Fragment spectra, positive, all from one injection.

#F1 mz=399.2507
(55.0545, 274) [C4H7+] | (57.0701, 678) [C4H9+] | (83.0855, 293) [C6H11+] | (101.0961, 422) [C6H13O+] | (140.0680, 134) | (143.0103, 177) [C2H8O5P+] | (167.0695, 158) [C9H11O3+] | (184.0730, 163) [C9H12O4+•] | (199.0728, 999) [C6H16O5P+] | (299.1612, 423) [C12H28O6P+].
Result: [M+H]+ of C18H39O7P: Tri(butoxyethyl)phosphate, CCCCOCCOP(=O)(OCCOCCCC)OCCOCCCC, or an isomer much like it. Likely class: Organic phosphoric acids and derivatives. (p = 0.94). RT = 102 s.
Structure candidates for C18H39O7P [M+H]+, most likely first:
Tri(butoxyethyl)phosphate, CCCCOCCOP(=O)(OCCOCCCC)OCCOCCCC (0.47)
something else (0.53)

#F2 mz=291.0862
(123.0439, 503) [C7H7O2+] | (139.0389, 999) [C7H7O3+] | (140.0423, 42) | (147.0439, 146) [C9H7O2+] | (161.0592, 33) [C10H9O2+] | (165.0545, 198) [C9H9O3+] | (179.0705, 32) [C10H11O3+] | (207.0652, 95) [C11H11O4+] | (226.9225, 51) | (291.0860, 97) [precursor].
Result: Putatively epicatechin (C15H14O6, [M+H]+): Oc1cc(O)c2c(c1)OC(c1ccc(O)c(O)c1)C(O)C2 The isomer 3`,4,4`,5,7-Pentahydroxyflavan (Oc1cc(O)c2c(c1)OC(c1ccc(O)c(O)c1)CC2O) fits about as well. RT = 107 s

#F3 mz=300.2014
(89.0596, 999) [C4H9O2+ from *CCOCCO] | (133.0858, 579) [C6H13O3+ from *CCOCCOCCO] | (177.1120, 192) | (185.0807, 71) | (195.1224, 36) | (223.0542, 45) | (259.0650, 95) | (268.0700, 86) | (283.1748, 569) [C12H27O7+] | (284.1781, 43).
Result: Best structure, with high confidence: Hexaethylene glycol, OCCOCCOCCOCCOCCOCCO (C12H26O7, [M+NH4]+). (p = 0.93). RT = 98 s.
Structure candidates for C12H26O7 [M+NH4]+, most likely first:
Hexaethylene glycol, OCCOCCOCCOCCOCCOCCO (0.93)
something else (0.07)

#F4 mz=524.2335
(85.0284, 37) | (97.0283, 41) [C5H5O2+] | (153.0547, 92) [C8H9O3+] | (163.0749, 95) [C10H11O2+] | (167.0701, 106) [C9H11O3+] | (185.0807, 999) [C9H13O4+] | (186.0838, 113) | (195.1015, 677) [C11H15O3+] | (209.0809, 51) [C11H13O4+] | (213.1121, 136) [C11H17O4+].
Result: Ion C22H38NO13+, likely [M+NH4]+ of C22H34O13; structure open. (p = 0.97). RT = 124 s

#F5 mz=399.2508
(55.0546, 324) [C4H7+] | (57.0701, 816) [C4H9+] | (83.0855, 333) [C6H11+] | (101.0961, 419) [C6H13O+] | (140.0678, 203) | (143.0106, 137) [C2H8O5P+] | (167.0701, 195) [C9H11O3+] | (184.0730, 210) [C9H12O4+•] | (199.0727, 999) [C6H16O5P+] | (299.1614, 351) [C12H28O6P+].
Result: [M+H]+ of C18H39O7P: Tri(butoxyethyl)phosphate, CCCCOCCOP(=O)(OCCOCCCC)OCCOCCCC, or an isomer much like it. (p = 0.93). RT = 90 s.
Structure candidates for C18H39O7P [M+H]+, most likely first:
Tri(butoxyethyl)phosphate, CCCCOCCOP(=O)(OCCOCCCC)OCCOCCCC (0.47)
something else (0.53)

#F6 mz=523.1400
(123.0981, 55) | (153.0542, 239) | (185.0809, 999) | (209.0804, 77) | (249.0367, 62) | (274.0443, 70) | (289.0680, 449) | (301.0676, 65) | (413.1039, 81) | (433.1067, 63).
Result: No annotation. RT = 82 s

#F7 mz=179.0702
(55.0181, 243) [C3H3O+] | (56.9650, 361) | (73.0283, 241) [C3H5O2+] | (116.0017, 184) | (119.0490, 639) [C8H7O+] | (133.0647, 178) [C9H9O+] | (147.0439, 999) [C9H7O2+] | (155.9747, 207) | (161.0595, 458) [C10H9O2+] | (179.0686, 593) [precursor].
Result: Ion C10H11O3+, likely [M+H]+ of C10H10O3; structure open. (p = 0.96). RT = 94 s.
Structure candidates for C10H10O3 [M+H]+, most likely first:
Coniferyl aldehyde, COc1cc(C=CC=O)ccc1O (0.16)
3-(3-hydroxy-4-methoxyphenyl)prop-2-enal, COc1ccc(C=CC=O)cc1O (0.05)
Methyl 4-hydroxycinnamate, COC(=O)C=Cc1ccc(O)cc1 (0.05)
something else (0.74)

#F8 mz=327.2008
(87.0440, 30) | (89.0596, 999) [C4H9O2+] | (133.0858, 625) [C6H13O3+] | (177.1120, 144) [C8H17O4+] | (283.1750, 123) [C12H27O7+] | (327.2014, 96) [precursor].
Result: The ion is C14H31O8+. (p = 1.00). RT = 109 s

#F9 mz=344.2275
(87.0440, 37) | (89.0596, 999) [C4H9O2+ from *CCOCCO] | (105.0334, 38) | (133.0858, 637) [C6H13O3+ from *CCOCCOCCO] | (163.0751, 48) [C10H11O2+] | (177.1120, 166) [C8H17O4+ from *CCOCCOCCOCCO] | (239.1487, 31) | (327.2010, 377) [C14H31O8+] | (328.2044, 34).
Result: Best structure, with high confidence: heptaethylene glycol, OCCOCCOCCOCCOCCOCCOCCO (C14H30O8, [M+NH4]+). Likely class: Organooxygen compounds. (p = 0.96). RT = 117 s.
Structure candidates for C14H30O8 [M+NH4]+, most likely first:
heptaethylene glycol, OCCOCCOCCOCCOCCOCCOCCO (0.96)
something else (0.04)

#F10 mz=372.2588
(73.0283, 35) | (89.0596, 999) [C4H9O2+] | (133.0859, 775) [C6H13O3+] | (134.0891, 31) | (177.1120, 227) [C8H17O4+] | (239.1477, 35) | (283.1753, 45) [C12H27O7+] | (327.2010, 659) [C14H31O8+] | (328.2049, 64) | (372.2581, 119) [precursor].
Result: Ion C16H38NO8+, likely [M+NH4]+ of C16H34O8; structure open. (p = 0.95). RT = 112 s.
Structure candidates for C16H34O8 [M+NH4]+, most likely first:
CCOCCOCCOCCOCCOCCOCCOCCO (0.20)
something else (0.80)

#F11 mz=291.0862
(123.0439, 502) [C7H7O2+] | (139.0388, 999) [C7H7O3+] | (140.0422, 41) | (147.0439, 172) [C9H7O2+] | (161.0595, 39) [C10H9O2+] | (165.0545, 175) [C9H9O3+] | (179.0701, 32) [C10H11O3+] | (207.0650, 102) [C11H11O4+] | (291.0862, 78) [precursor].
Result: C15H14O6, seen as [M+H]+. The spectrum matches epicatechin, Oc1cc(O)c2c(c1)OC(c1ccc(O)c(O)c1)C(O)C2 (MSI level 2). The spectrum does not separate it from 3`,4,4`,5,7-Pentahydroxyflavan (Oc1cc(O)c2c(c1)OC(c1ccc(O)c(O)c1)CC2O). RT = 86 s

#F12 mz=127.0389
(71.0492, 46) [C4H7O+] | (81.0334, 73) [C5H5O+] | (81.0699, 145) | (82.0651, 59) | (83.0490, 51) [C5H7O+] | (85.0284, 44) [C4H5O2+] | (99.0440, 41) [C5H7O2+] | (109.0284, 187) [C6H5O2+] | (109.0647, 69) | (127.0389, 999) [precursor].
Result: The ion is C6H7O3+. (p = 1.00). RT = 127 s

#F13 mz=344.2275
(87.0441, 67) [C4H7O2+] | (89.0596, 999) [C4H9O2+ from *CCOCCO] | (105.0334, 90) [C7H5O+] | (133.0858, 660) [C6H13O3+ from *CCOCCOCCO] | (163.0752, 117) [C10H11O2+] | (164.0783, 42) | (177.1120, 153) [C8H17O4+ from *CCOCCOCCOCCO] | (182.0530, 42) | (193.0497, 67) | (327.2010, 313) [C14H31O8+].
Result: Best structure, with high confidence: heptaethylene glycol, OCCOCCOCCOCCOCCOCCOCCO (C14H30O8, [M+NH4]+). Likely class: Organooxygen compounds. (p = 0.94). RT = 85 s.
Structure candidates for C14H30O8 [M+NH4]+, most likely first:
heptaethylene glycol, OCCOCCOCCOCCOCCOCCOCCO (0.94)
something else (0.06)

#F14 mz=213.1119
(107.0490, 436) [C7H7O+] | (140.0468, 289) [C7H8O3+•] | (149.9402, 948) | (153.0908, 275) [C9H13O2+] | (155.0701, 558) [C8H11O3+] | (163.0388, 413) | (163.0752, 315) [C10H11O2+] | (167.0701, 999) [C9H11O3+] | (195.1014, 440) [C11H15O3+] | (213.1101, 285) [precursor].
Result: Ion C11H17O4+, likely [M+H]+ of C11H16O4; structure open. (p = 0.97). RT = 107 s

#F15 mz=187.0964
(81.0698, 395) [C6H9+] | (88.0216, 162) | (95.0854, 324) [C7H11+] | (123.0803, 999) [C8H11O+] | (126.0631, 134) | (141.0909, 254) [C8H13O2+] | (151.0752, 392) [C9H11O2+] | (154.0578, 443) | (169.0860, 215) [C9H13O3+] | (187.0958, 127) [precursor].
Result: Ion C9H15O4+, likely [M+H]+ of C9H14O4; structure open. (p = 0.96). RT = 109 s

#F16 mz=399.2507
(55.0545, 353) [C4H7+] | (57.0702, 999) [C4H9+] | (83.0855, 264) [C6H11+] | (98.9842, 205) [H4O4P+] | (101.0960, 519) [C6H13O+] | (140.0682, 213) | (143.0105, 214) [C2H8O5P+] | (184.0732, 292) [C9H12O4+•] | (199.0727, 630) [C6H16O5P+] | (299.1619, 311) [C12H28O6P+].
Result: [M+H]+ of C18H39O7P: Tri(butoxyethyl)phosphate, CCCCOCCOP(=O)(OCCOCCCC)OCCOCCCC, or an isomer much like it. (p = 0.94). RT = 113 s.
Structure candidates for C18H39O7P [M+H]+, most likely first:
Tri(butoxyethyl)phosphate, CCCCOCCOP(=O)(OCCOCCCC)OCCOCCCC (0.47)
something else (0.53)

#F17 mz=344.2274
(87.0441, 42) [C4H7O2+] | (89.0596, 999) [C4H9O2+ from *CCOCCO] | (105.0335, 33) | (133.0858, 682) [C6H13O3+ from *CCOCCOCCO] | (163.0751, 43) [C10H11O2+] | (177.1120, 189) [C8H17O4+ from *CCOCCOCCOCCO] | (239.1487, 36) | (283.1751, 40) [C12H27O7+ from *OCCOCCOCCOCCOCCOCCO] | (327.2010, 492) [C14H31O8+] | (328.2046, 48).
Result: Best structure, with high confidence: heptaethylene glycol, OCCOCCOCCOCCOCCOCCOCCO (C14H30O8, [M+NH4]+). (p = 0.96). RT = 106 s.
Structure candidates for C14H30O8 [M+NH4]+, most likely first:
heptaethylene glycol, OCCOCCOCCOCCOCCOCCOCCO (0.96)
something else (0.04)

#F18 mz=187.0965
(79.0542, 91) [C6H7+] | (81.0699, 263) [C6H9+] | (88.0215, 92) | (95.0855, 300) [C7H11+] | (123.0804, 999) [C8H11O+] | (141.0909, 182) [C8H13O2+] | (151.0753, 384) [C9H11O2+] | (154.0579, 250) | (169.0858, 202) [C9H13O3+] | (187.0981, 123) [precursor].
Result: The ion is C9H15O4+. (p = 1.00). RT = 129 s

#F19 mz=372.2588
(73.0284, 45) [C3H5O2+] | (87.0440, 38) | (89.0596, 999) [C4H9O2+] | (133.0858, 725) [C6H13O3+] | (177.1120, 204) [C8H17O4+] | (239.1483, 40) | (283.1750, 39) | (327.2009, 557) [C14H31O8+] | (328.2049, 39) | (372.2581, 103) [precursor].
Result: Ion C16H38NO8+, likely [M+NH4]+ of C16H34O8; structure open. (p = 0.95). RT = 91 s.
Structure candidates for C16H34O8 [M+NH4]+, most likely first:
CCOCCOCCOCCOCCOCCOCCOCCO (0.20)
something else (0.80)

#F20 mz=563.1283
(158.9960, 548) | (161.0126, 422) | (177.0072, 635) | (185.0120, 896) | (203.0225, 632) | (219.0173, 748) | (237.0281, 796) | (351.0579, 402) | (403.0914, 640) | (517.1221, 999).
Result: Unknown. RT = 127 s

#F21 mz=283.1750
(89.0596, 999) [C4H9O2+ from *CCOCCO] | (107.0703, 36) | (133.0858, 435) [C6H13O3+ from *CCOCCOCCO] | (177.1120, 94) [C8H17O4+ from *CCOCCOCCOCCO] | (239.1488, 49) [C10H23O6+] | (265.1412, 54) | (283.1755, 63) [precursor].
Result: Level 2: Hexaethylene glycol | C12H26O7 | [M+H]+ | C(COCCOCCOCCO)OCCOCCO. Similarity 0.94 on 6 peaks. RT = 84 s

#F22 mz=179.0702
(55.0181, 194) [C3H3O+] | (56.9650, 359) | (58.0653, 158) | (73.0284, 200) [C3H5O2+] | (116.0018, 163) | (119.0490, 689) [C8H7O+] | (147.0439, 999) [C9H7O2+] | (155.9748, 193) | (161.0595, 366) [C10H9O2+] | (179.0716, 553) [precursor].
Result: Ion C10H11O3+, likely [M+H]+ of C10H10O3; structure open. (p = 0.96). RT = 105 s.
Structure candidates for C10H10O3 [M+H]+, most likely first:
Coniferyl aldehyde, COc1cc(C=CC=O)ccc1O (0.16)
3-(3-hydroxy-4-methoxyphenyl)prop-2-enal, COc1ccc(C=CC=O)cc1O (0.05)
Methyl 4-hydroxycinnamate, COC(=O)C=Cc1ccc(O)cc1 (0.05)
something else (0.74)

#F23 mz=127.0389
(71.0491, 42) [C4H7O+] | (81.0335, 75) [C5H5O+] | (81.0698, 117) | (82.0651, 47) | (83.0490, 43) [C5H7O+] | (85.0283, 39) [C4H5O2+] | (85.0647, 33) | (109.0284, 184) [C6H5O2+] | (109.0647, 46) | (127.0389, 999) [precursor].
Result: The ion is C6H7O3+. (p = 1.00). RT = 89 s

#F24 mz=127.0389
(71.0491, 45) [C4H7O+] | (81.0335, 71) [C5H5O+] | (81.0699, 128) | (82.0651, 52) | (83.0491, 38) [C5H7O+] | (85.0283, 43) [C4H5O2+] | (99.0441, 37) [C5H7O2+] | (109.0284, 189) [C6H5O2+] | (109.0648, 58) | (127.0389, 999) [precursor].
Result: The ion is C6H7O3+. (p = 1.00). RT = 115 s

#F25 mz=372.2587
(73.0284, 343) [C3H5O2+] | (89.0596, 999) [C4H9O2+] | (91.0574, 60) | (115.0559, 103) | (133.0857, 614) [C6H13O3+] | (159.0815, 42) | (177.1123, 114) [C8H17O4+] | (203.1077, 61) | (327.2014, 398) [C14H31O8+] | (372.2534, 41).
Result: Ion C16H38NO8+, likely [M+NH4]+ of C16H34O8; structure open. (p = 0.93). RT = 80 s.
Structure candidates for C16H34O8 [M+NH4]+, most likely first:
CCOCCOCCOCCOCCOCCOCCOCCO (0.30)
something else (0.70)

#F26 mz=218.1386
(99.0440, 200) [C5H7O2+] | (123.0802, 52) [C8H11O+] | (127.0753, 51) [C7H11O2+] | (144.0809, 57) | (155.1064, 103) [C9H15O2+] | (165.0909, 186) [C10H13O2+] | (176.9715, 75) | (183.1015, 999) [C10H15O3+] | (184.1047, 52) | (194.9435, 247).
Result: Ion C10H20NO4+, likely [M+NH4]+ of C10H16O4; structure open. (p = 0.99). RT = 82 s

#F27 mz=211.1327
(95.0490, 249) [C6H7O+] | (99.0440, 810) [C5H7O2+] | (105.0334, 500) [C7H5O+] | (109.0647, 233) [C7H9O+] | (135.0802, 256) [C9H11O+] | (149.0596, 999) [C9H9O2+] | (151.1115, 154) [C10H15O+] | (153.0909, 178) [C9H13O2+] | (169.1222, 269) [C10H17O2+] | (193.1222, 152) [C12H17O2+].
Result: The ion is C12H19O3+. (p = 1.00). RT = 108 s

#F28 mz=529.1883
(70.0417, 31) | (140.0678, 16) | (205.0465, 14) [C9H10NaO4+] | (215.0539, 9) [C9H11O6+] | (234.0864, 62) [C11H15NaO4+•] | (235.0930, 13) [C11H16NaO4+] | (317.0841, 196) [C11H18NaO9+] | (318.0883, 9) | (397.1460, 34) [C17H26NaO9+] | (529.1886, 999) [precursor].
Result: Ion C22H34NaO13+, likely [M+Na]+ of C22H34O13; structure open. (p = 0.92). RT = 126 s

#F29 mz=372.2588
(89.0596, 999) [C4H9O2+] | (107.0703, 30) | (133.0858, 720) [C6H13O3+] | (177.1119, 212) [C8H17O4+] | (221.1381, 36) | (239.1487, 41) [C10H23O6+] | (283.1750, 34) | (327.2009, 576) [C14H31O8+] | (328.2042, 54) | (372.2582, 121) [precursor].
Result: Ion C16H38NO8+, likely [M+NH4]+ of C16H34O8; structure open. Likely class: Organooxygen compounds. (p = 0.95). RT = 102 s.
Structure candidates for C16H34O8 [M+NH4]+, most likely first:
CCOCCOCCOCCOCCOCCOCCOCCO (0.20)
something else (0.80)

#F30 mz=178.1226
(55.0181, 82) [C3H3O+] | (58.0654, 155) [C3H8N+] | (73.0284, 67) | (91.0542, 73) [C7H7+] | (119.0491, 412) [C8H7O+] | (133.1012, 62) [C10H13+] | (147.0439, 252) | (155.9746, 69) | (161.0596, 132) | (178.1222, 999) [precursor].
Result: The ion is C11H16NO+. (p = 0.94). RT = 130 s.
Structure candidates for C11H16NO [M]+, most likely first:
trimethyl(phenacyl)azanium, C[N+](C)(C)CC(=O)c1ccccc1 (0.33)
something else (0.67)

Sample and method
Source given for the study: built environment
MS platform: Q Exactive
Run details: method: C18 positive ESI Q Exactive Plus; surface location: garbage_can; setting: office building; material: metal surface swab; extract: 50% ethanol
Data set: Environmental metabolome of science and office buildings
Keywords: built environment
